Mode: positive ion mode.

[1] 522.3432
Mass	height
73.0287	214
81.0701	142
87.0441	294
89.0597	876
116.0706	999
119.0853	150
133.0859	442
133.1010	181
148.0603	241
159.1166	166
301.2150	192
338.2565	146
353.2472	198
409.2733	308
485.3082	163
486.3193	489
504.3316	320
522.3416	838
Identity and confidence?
Best ion formula, uncertain: C29H48NO7+. tR 265 s.
Annotated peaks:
73.0287 = C3H5O2+
81.0701 = C6H9+
87.0441 = C4H7O2+
116.0706 = C5H10NO2+
119.0853 = C9H11+
148.0603 = C5H10NO4+
159.1166 = C12H15+
301.2150 = C20H29O2+
409.2733 = C27H37O3+
486.3193 = C29H44NO5+ loss of 2 H2O
504.3316 = C29H46NO6+ loss of H2O
522.3416 = precursor

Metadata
Sample origin: Homo sapiens
Instrument: Q Exactive
Study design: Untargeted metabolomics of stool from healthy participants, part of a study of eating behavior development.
Extract: ethanol-water (9:1)
Clinical group: healthy
Method: C18 RP-UHPLC, Q Exactive, positive mode
Material: stool
Title: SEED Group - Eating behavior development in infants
Tags: Metabolomics
